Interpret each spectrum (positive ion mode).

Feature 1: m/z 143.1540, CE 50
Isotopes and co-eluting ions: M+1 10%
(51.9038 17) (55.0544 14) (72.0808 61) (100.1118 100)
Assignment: The ion is C8H19N2+. (p = 1.00). It comes off at 10.7 min.
Peak assignments: 55.0544 = C4H7+ | 72.0808 = C4H10N+ | 100.1118 = C6H14N+

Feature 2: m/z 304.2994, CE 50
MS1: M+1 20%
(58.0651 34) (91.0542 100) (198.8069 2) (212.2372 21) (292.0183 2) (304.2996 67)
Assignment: The ion is C21H38N+. Likely class: Benzene and substituted derivatives. (p = 1.00). It comes off at 10.7 min.
Peak assignments: 58.0651 = C3H8N+ | 91.0542 = C7H7+ | 212.2372 = C14H30N+ | 304.2996 = C21H38N+ precursor

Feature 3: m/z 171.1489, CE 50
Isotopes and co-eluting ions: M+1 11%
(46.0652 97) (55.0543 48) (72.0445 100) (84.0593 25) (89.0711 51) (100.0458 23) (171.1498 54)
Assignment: [M+H]+ of C9H18N2O: 3-Cyclohexyl-1,1-dimethylurea, CN(C)C(=O)NC1CCCCC1. Likely class: Organic carbonic acids and derivatives. (p = 0.90). It comes off at 10.8 min.
Peak assignments: 46.0652 = C2H8N+ | 55.0543 = C4H7+ | 72.0445 = C3H6NO+ | 89.0711 = C3H9N2O+ | 171.1498 = C9H19N2O+ precursor
Ranked candidates for C9H18N2O [M+H]+: 3-Cyclohexyl-1,1-dimethylurea, CN(C)C(=O)NC1CCCCC1 0.90 | other 0.10

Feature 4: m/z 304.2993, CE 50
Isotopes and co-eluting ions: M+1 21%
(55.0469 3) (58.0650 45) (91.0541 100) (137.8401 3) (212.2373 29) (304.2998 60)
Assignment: The ion is C21H38N+. Likely class: Benzene and substituted derivatives. (p = 1.00). It comes off at 10.8 min.
Peak assignments: 58.0650 = C3H8N+ | 91.0541 = C7H7+ | 212.2373 = C14H30N+ | 304.2998 = C21H38N+ precursor

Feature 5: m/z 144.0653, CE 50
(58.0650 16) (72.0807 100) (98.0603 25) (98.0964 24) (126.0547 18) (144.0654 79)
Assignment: Ion C6H10NO3+, likely [M+H]+ of C6H9NO3; structure open. (p = 0.91). It comes off at 10.8 min.
Peak assignments: 58.0650 = C3H8N+ | 72.0807 = C4H10N+ | 98.0603 = C5H8NO+ | 126.0547 = C6H8NO2+ | 144.0654 = C6H10NO3+ precursor
Ranked candidates for C6H9NO3 [M+H]+: Trimethadione, CN1C(=O)OC(C)(C)C1=O 0.38 | 5,6-dimethylmorpholine-2,3-dione, CC1NC(=O)C(=O)OC1C 0.04 | other 0.58

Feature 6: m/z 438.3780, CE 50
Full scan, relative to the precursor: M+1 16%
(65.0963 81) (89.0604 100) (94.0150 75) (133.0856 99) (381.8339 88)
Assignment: No annotation. It comes off at 10.7 min.

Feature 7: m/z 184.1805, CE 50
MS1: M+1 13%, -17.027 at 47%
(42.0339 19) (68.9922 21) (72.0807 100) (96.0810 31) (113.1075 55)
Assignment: Ion C10H22N3+, likely [M+H]+ of C10H21N3; structure open. (p = 0.91). It comes off at 10.8 min.
Peak assignments: 42.0339 = C2H4N+ | 72.0807 = C4H10N+ | 96.0810 = C6H10N+ | 113.1075 = C6H13N2+
Ranked candidates for C10H21N3 [M+H]+: N'-(3,4,5,6-tetrahydro-2H-azepin-7-yl)butane-1,4-diamine, NCCCCNC1=NCCCCC1 0.10 | N'-[3-(prop-2-ynylamino)propyl]butane-1,4-diamine, C#CCNCCCNCCCCN 0.05 | other 0.85

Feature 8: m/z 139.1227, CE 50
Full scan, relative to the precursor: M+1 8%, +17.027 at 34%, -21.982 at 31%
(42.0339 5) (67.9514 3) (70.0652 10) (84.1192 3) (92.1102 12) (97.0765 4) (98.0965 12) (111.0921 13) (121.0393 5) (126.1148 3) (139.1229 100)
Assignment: The ion is C8H15N2+. (p = 1.00). It comes off at 10.8 min.
Peak assignments: 42.0339 = C2H4N+ | 70.0652 = C4H8N+ | 97.0765 = C5H9N2+ | 98.0965 = C6H12N+ | 111.0921 = C6H11N2+ | 139.1229 = C8H15N2+ precursor

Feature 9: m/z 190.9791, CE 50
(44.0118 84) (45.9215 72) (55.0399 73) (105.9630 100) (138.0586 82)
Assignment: Unknown. It comes off at 10.8 min.

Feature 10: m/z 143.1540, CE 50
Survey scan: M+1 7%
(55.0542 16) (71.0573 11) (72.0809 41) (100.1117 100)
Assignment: The ion is C8H19N2+. (p = 1.00). It comes off at 10.8 min.
Peak assignments: 55.0542 = C4H7+ | 72.0809 = C4H10N+ | 100.1117 = C6H14N+

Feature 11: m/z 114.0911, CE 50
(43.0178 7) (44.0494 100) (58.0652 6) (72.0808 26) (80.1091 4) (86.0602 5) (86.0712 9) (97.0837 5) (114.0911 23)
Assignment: The ion is C6H12NO+. (p = 0.97). It comes off at 10.8 min.
Peak assignments: 43.0178 = C2H3O+ | 44.0494 = C2H6N+ | 58.0652 = C3H8N+ | 72.0808 = C4H10N+ | 86.0602 = C4H8NO+ | 114.0911 = C6H12NO+ precursor

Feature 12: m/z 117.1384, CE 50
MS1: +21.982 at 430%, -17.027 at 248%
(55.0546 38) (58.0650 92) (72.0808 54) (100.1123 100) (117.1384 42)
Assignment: Ion C6H17N2+, likely [M+H]+ of C6H16N2; structure open. Likely class: Organonitrogen compounds. (p = 0.96). It comes off at 10.8 min.
Peak assignments: 55.0546 = C4H7+ | 58.0650 = C3H8N+ | 72.0808 = C4H10N+ | 100.1123 = C6H14N+ | 117.1384 = C6H17N2+ precursor

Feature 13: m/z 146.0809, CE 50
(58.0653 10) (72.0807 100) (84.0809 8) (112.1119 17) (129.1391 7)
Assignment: Ion C6H12NO3+, likely [M+H]+ of C6H11NO3; structure open. Likely class: Carboxylic acids and derivatives. (p = 0.97). It comes off at 10.8 min.
Peak assignments: 58.0653 = C3H8N+ | 72.0807 = C4H10N+ | 84.0809 = C5H10N+

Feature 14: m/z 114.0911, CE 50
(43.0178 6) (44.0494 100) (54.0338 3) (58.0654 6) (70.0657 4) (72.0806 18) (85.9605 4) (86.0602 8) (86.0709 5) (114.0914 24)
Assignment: The ion is C6H12NO+. (p = 0.97). It comes off at 10.8 min.
Peak assignments: 43.0178 = C2H3O+ | 44.0494 = C2H6N+ | 58.0654 = C3H8N+ | 72.0806 = C4H10N+ | 86.0602 = C4H8NO+ | 114.0914 = C6H12NO+ precursor

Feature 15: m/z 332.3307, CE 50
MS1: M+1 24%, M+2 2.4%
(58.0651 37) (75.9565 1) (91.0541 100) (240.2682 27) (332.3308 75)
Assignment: [M]+ of C23H42N: Benzyl-dimethyl-tetradecylammonium, CCCCCCCCCCCCCC[N+](C)(C)Cc1ccccc1, or an isomer much like it. Likely class: Benzene and substituted derivatives. (p = 0.97). It comes off at 10.8 min.
Peak assignments: 58.0651 = C3H8N+ | 91.0541 = C7H7+ | 240.2682 = C16H34N+ | 332.3308 = C23H42N+ precursor
Ranked candidates for C23H42N [M]+: Benzyl-dimethyl-tetradecylammonium, CCCCCCCCCCCCCC[N+](C)(C)Cc1ccccc1 0.97 | other 0.03

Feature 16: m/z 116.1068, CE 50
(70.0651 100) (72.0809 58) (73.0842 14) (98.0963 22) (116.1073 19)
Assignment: The ion is C6H14NO+. (p = 1.00). It comes off at 10.8 min.
Peak assignments: 70.0651 = C4H8N+ | 72.0809 = C4H10N+ | 98.0963 = C6H12N+ | 116.1073 = C6H14NO+ precursor

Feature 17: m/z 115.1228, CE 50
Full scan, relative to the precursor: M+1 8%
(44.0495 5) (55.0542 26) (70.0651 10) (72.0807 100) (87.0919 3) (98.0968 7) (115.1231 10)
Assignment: Ion C6H15N2+, likely [M+H]+ of C6H14N2; structure open. (p = 0.74). It comes off at 10.8 min.
Peak assignments: 44.0495 = C2H6N+ | 55.0542 = C4H7+ | 70.0651 = C4H8N+ | 72.0807 = C4H10N+ | 98.0968 = C6H12N+ | 115.1231 = C6H15N2+ precursor
Ranked candidates for C6H14N2 [M+H]+: 2,4,5-trimethylimidazolidine, CC1NC(C)C(C)N1 0.05 | 2-methyl-1,3-diazepane, CC1NCCCCN1 0.04 | N'-ethenylbutane-1,4-diamine, C=CNCCCCN 0.04 | 2-(aziridin-1-yl)-2-methylpropan-1-amine, CC(C)(CN)N1CC1 0.03 | other 0.84

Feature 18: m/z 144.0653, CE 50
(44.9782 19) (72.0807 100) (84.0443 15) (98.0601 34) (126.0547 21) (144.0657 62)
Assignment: Ion C6H10NO3+, likely [M+H]+ of C6H9NO3; structure open. (p = 0.94). It comes off at 10.7 min.
Peak assignments: 72.0807 = C4H10N+ | 84.0443 = C4H6NO+ | 98.0601 = C5H8NO+ | 126.0547 = C6H8NO2+ | 144.0657 = C6H10NO3+ precursor
Ranked candidates for C6H9NO3 [M+H]+: Trimethadione, CN1C(=O)OC(C)(C)C1=O 0.30 | 5,6-dimethylmorpholine-2,3-dione, CC1NC(=O)C(=O)OC1C 0.08 | 4-propan-2-yl-1,3-oxazolidine-2,5-dione, CC(C)C1NC(=O)OC1=O 0.06 | other 0.56

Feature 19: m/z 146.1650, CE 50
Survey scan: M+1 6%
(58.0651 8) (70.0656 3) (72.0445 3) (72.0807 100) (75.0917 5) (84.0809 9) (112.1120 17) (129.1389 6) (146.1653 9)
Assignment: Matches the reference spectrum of spermidine. Formula C7H19N3, ion [M+H]+, structure NCCCCNCCCN. (Organic nitrogen compounds / Organonitrogen compounds). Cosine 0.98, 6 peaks. It comes off at 10.8 min.
Peak assignments: 58.0651 = C3H8N+ | 72.0807 = C4H10N+ | 75.0917 = C3H11N2+ | 129.1389 = C7H17N2+ | 146.1653 = C7H20N3+ precursor

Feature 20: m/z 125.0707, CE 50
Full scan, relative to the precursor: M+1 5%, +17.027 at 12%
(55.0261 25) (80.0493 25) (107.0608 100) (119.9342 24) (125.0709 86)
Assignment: Ion C6H9N2O+, likely [M+H]+ of C6H8N2O; structure open. (p = 0.91). It comes off at 10.8 min.
Peak assignments: 80.0493 = C5H6N+ | 107.0608 = C6H7N2+ | 125.0709 = C6H9N2O+ precursor
Ranked candidates for C6H8N2O [M+H]+: 4-aminopyridine-3-methanol, Nc1ccncc1CO 0.06 | N#CC1=C(N)CCC1O (in silico) 0.04 | other 0.90

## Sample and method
Source: Homo sapiens (uninfected)
MS platform: Thermo Orbitrap Exploris 240
Time: 12 h
Health: uninfected
Dose: 41 µM
Material: red blood cells
Sample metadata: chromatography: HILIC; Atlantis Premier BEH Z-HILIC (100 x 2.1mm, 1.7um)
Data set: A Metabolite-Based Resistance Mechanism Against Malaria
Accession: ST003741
